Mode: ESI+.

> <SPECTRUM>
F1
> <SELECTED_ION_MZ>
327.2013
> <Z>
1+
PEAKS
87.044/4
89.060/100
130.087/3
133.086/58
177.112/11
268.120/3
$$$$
heptaethylene glycol, OCCOCCOCCOCCOCCOCCOCCO or a close isomer (C14H30O8, [M+H]+). Estimated probability 0.95. Retention 703 s.
Peak assignments: 89.060 C4H9O2+; 133.086 C6H13O3+; 177.112 C8H17O4+
Chance of each structure for C14H30O8 [M+H]+: heptaethylene glycol, OCCOCCOCCOCCOCCOCCOCCO (0.49); not listed (0.51)

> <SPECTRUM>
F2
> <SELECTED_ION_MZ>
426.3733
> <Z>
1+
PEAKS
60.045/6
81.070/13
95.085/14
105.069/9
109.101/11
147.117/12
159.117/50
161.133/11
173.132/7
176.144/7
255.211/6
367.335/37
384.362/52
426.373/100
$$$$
Best ion formula, uncertain: C29H48NO+. Likely class: Steroids and steroid derivatives. Estimated probability 0.76. Retention 703 s.
Peak assignments: 60.045 C2H6NO+; 81.070 C6H9+; 95.085 C7H11+; 105.069 C8H9+; 109.101 C8H13+; 147.117 C11H15+; 159.117 C12H15+; 161.133 C12H17+; 173.132 C13H17+; 176.144 C12H18N+; 255.211 C19H27+; 367.335 C27H43+ (C2H5NO lost); 384.362 C27H46N+ (C2H2O lost); 426.373 precursor
Chance of each structure: CC(=O)NC1CCC2(C)C(=CC=C3C2CCC2(C)C3CCC2C(C)CCCC(C)C)C1 as [M+H]+ (0.07); CC(=O)NC1CC2C3CCC(C(C)CCCC(C)C)C3(C)CCC2C2(C)CCC(O)CC12O as [M+H-2H2O]+ (0.04); not listed (0.89)

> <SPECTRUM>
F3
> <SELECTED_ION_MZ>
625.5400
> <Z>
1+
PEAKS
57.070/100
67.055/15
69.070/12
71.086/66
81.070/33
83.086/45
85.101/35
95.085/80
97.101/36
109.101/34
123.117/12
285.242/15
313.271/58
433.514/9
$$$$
Ion formula C38H73O6+; adduct and structure open. Estimated probability 0.97. Retention 654 s.
Peak assignments: 57.070 C4H9+; 67.055 C5H7+; 69.070 C5H9+; 71.086 C5H11+; 81.070 C6H9+; 83.086 C6H11+; 85.101 C6H13+; 95.085 C7H11+; 97.101 C7H13+; 109.101 C8H13+; 123.117 C9H15+; 285.242 C17H33O3+

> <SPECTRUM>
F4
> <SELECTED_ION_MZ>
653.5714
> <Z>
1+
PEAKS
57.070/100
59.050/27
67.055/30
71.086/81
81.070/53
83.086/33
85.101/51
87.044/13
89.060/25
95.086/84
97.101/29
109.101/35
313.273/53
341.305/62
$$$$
Likely formula C40H76O6 ([M+H]+, ion C40H77O6+). Estimated probability 0.92. Retention 702 s.
Peak assignments: 57.070 C4H9+; 59.050 C3H7O+; 67.055 C5H7+; 71.086 C5H11+; 81.070 C6H9+; 83.086 C6H11+; 85.101 C6H13+; 87.044 C4H7O2+; 95.086 C7H11+; 97.101 C7H13+; 109.101 C8H13+; 313.273 C19H37O3+; 341.305 C21H41O3+

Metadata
Species: Mus musculus
Instrument: Q Exactive
Study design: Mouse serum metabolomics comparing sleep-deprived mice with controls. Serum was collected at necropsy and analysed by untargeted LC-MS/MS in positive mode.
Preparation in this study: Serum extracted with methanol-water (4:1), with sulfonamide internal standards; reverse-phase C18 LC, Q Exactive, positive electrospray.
Extract: methanol-water (4:1)
Method: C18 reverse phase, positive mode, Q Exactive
Strain: C57BL/6N
Material: serum
Treatment: sleep deprivation
Title: ONR Primary - plasma
Tags: sleep, GNPS, plasma, metabolomics
Accession: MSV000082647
